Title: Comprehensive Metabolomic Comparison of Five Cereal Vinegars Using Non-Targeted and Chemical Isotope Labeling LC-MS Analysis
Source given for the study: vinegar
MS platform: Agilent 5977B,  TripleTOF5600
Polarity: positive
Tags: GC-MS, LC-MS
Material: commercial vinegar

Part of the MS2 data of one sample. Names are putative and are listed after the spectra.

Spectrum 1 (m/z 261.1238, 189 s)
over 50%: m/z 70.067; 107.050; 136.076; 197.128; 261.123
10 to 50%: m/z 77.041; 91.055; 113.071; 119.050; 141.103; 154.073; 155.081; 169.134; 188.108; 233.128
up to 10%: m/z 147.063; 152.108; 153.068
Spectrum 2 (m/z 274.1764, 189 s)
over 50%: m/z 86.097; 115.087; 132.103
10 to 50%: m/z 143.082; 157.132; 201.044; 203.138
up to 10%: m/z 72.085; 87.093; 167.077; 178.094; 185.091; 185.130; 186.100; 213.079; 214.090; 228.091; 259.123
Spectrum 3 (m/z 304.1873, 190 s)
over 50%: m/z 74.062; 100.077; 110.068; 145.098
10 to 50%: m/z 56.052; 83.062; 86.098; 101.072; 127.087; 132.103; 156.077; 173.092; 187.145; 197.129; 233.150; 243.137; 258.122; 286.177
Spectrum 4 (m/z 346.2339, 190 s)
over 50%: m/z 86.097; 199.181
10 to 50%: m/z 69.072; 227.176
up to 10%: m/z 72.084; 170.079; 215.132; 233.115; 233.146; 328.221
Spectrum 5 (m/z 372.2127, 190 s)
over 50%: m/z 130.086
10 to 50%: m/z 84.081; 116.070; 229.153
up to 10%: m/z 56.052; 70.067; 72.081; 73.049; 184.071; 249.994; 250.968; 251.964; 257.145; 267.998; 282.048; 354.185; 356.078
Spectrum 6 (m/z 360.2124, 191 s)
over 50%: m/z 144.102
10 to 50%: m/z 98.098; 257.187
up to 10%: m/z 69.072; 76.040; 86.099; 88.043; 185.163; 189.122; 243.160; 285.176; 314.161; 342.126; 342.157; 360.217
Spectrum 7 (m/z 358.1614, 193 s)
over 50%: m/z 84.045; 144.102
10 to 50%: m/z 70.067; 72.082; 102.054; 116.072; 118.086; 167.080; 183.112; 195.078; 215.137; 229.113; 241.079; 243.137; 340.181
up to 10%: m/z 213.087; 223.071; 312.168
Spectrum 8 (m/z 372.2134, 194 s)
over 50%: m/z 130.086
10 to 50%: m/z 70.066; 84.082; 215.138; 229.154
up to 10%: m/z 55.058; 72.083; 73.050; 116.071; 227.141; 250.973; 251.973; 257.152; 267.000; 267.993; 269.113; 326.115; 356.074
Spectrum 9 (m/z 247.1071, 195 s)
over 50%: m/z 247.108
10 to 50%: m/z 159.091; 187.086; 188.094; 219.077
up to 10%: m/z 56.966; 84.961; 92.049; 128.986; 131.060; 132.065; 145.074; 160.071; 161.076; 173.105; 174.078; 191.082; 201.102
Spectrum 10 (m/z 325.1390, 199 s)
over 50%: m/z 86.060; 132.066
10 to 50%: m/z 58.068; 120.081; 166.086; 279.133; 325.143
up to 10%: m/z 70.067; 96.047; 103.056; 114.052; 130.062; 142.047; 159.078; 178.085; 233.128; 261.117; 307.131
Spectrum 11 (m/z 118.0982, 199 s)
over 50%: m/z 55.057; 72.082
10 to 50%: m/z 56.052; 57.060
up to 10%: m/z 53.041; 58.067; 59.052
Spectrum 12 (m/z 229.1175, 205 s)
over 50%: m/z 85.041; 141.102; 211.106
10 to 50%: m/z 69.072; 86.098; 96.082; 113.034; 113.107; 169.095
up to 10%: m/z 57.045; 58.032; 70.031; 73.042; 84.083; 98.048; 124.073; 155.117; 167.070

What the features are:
1 (261.1238): C14H16N2O3, [M+H]+: cyclo(tyrosyl-prolyl) or an isomer (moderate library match). O=C1NC(Cc2ccc(O)cc2)C(=O)N2CCCC12.
Peak assignments: 91.055: C7H7+ | 107.050: C7H7O+ | 113.071: C5H9N2O+ | 119.050: C8H7O+ | 136.076: C8H10NO+ | 155.081: C7H11N2O2+ | 188.108: C12H14NO+ (C2H3NO2 lost) | 233.128: C13H17N2O2+ (CO lost) | 261.123: precursor
2 (274.1764): Ion C12H24N3O4+, likely [M+H]+ of C12H23N3O4; structure open.
Peak assignments: 86.097: C5H12N+ | 87.093: C4H11N2+ | 115.087: C5H11N2O+ | 132.103: C6H14NO2+ | 143.082: C6H11N2O2+ | 185.091: C8H13N2O3+ (C4H11NO lost) | 185.130: C9H17N2O2+ (C3H7NO2 lost) | 203.138: C9H19N2O3+ (C3H5NO lost)
Possible structures for C12H23N3O4 [M+H]+ (probability): Ala-Ala-Leu, CC(C)CC(NC(=O)C(C)NC(=O)C(C)N)C(=O)O: 0.19 | Ala-Ala-Ile, CCC(C)C(NC(=O)C(C)NC(=O)C(C)N)C(=O)O: 0.14 | not listed: 0.67
3 (304.1873): Ion C13H26N3O5+, likely [M+H]+ of C13H25N3O5; structure open.
Peak assignments: 83.062: C4H7N2+ | 86.098: C5H12N+ | 100.077: C5H10NO+ | 101.072: C4H9N2O+ | 127.087: C6H11N2O+ | 132.103: C6H14NO2+ | 145.098: C6H13N2O2+ | 156.077: C6H10N3O2+ | 173.092: C7H13N2O3+ | 187.145: C9H19N2O2+ | 197.129: C10H17N2O2+ | 233.150: C10H21N2O4+ (C3H5NO lost) | 286.177: C13H24N3O4+ (H2O lost)
4 (346.2339): Ion C16H32N3O5+, likely [M+H]+ of C16H31N3O5; structure open. Class: Polypeptides.
Peak assignments: 86.097: C5H12N+ | 199.181: C11H23N2O+ | 227.176: C12H23N2O2+ | 328.221: C16H30N3O4+ (H2O lost)
5 (372.2127): Ion C17H30N3O6+, likely [M+H]+ of C17H29N3O6; structure open.
Peak assignments: 84.081: C5H10N+ | 116.070: C5H10NO2+ | 130.086: C6H12NO2+ | 229.153: C11H21N2O3+
6 (360.2124): Ion C16H30N3O6+, likely [M+H]+ of C16H29N3O6; structure open.
Peak assignments: 76.040: C2H6NO2+ | 98.098: C6H12N+ | 144.102: C7H14NO2+ | 189.122: C8H17N2O3+ | 257.187: C13H25N2O3+ | 314.161: C15H24NO6+ (CH6N2 lost) | 360.217: precursor
7 (358.1614): Composition C15H24N3O7+; not identified further.
Peak assignments: 84.045: C4H6NO+ | 116.072: C5H10NO2+ | 118.086: C5H12NO2+ | 144.102: C7H14NO2+ | 183.112: C9H15N2O2+ | 213.087: C9H13N2O4+ | 223.071: C10H11N2O4+
8 (372.2134): Ion C17H30N3O6+, likely [M+H]+ of C17H29N3O6; structure open. Class: Carboxylic acids and derivatives.
Peak assignments: 70.066: C4H8N+ | 84.082: C5H10N+ | 116.071: C5H10NO2+ | 130.086: C6H12NO2+ | 215.138: C10H19N2O3+ | 229.154: C11H21N2O3+
9 (247.1071): Ion C13H15N2O3+, likely [M+H]+ of C13H14N2O3; structure open.
Peak assignments: 92.049: C6H6N+ | 131.060: C8H7N2+ | 132.065: C5H10NO3+ | 159.091: C10H11N2+ (C3H4O3 lost) | 187.086: C11H11N2O+ (C2H4O2 lost) | 191.082: C10H11N2O2+ (C3H4O lost) | 201.102: C12H13N2O+ (CH2O2 lost) | 219.077: C11H11N2O3+ (C2H4 lost) | 247.108: precursor
10 (325.1390): Ion C15H21N2O6+, likely [M+H]+ of C15H20N2O6; structure open. Class: Carboxylic acids and derivatives.
Peak assignments: 86.060: C4H8NO+ | 120.081: C8H10N+ | 132.066: C5H10NO3+ | 159.078: C6H11N2O3+ | 166.086: C9H12NO2+ | 178.085: C10H12NO2+ | 233.128: C13H17N2O2+ (C2H4O4 lost) | 279.133: C14H19N2O4+ (CH2O2 lost) | 307.131: C15H19N2O5+ (H2O lost) | 325.143: precursor
11 (118.0982): Not annotated.
12 (229.1175): Composition C10H17N2O4+; not identified further. Class: Carboxylic acids and derivatives.
Peak assignments: 85.041: C3H5N2O+ | 86.098: C5H12N+ | 96.082: C6H10N+ | 113.034: C4H5N2O2+ | 113.107: C6H13N2+ | 141.102: C7H13N2O+ (C3H4O3 lost) | 167.070: C9H11O3+ (CH6N2O lost) | 211.106: C10H15N2O3+ (H2O lost)
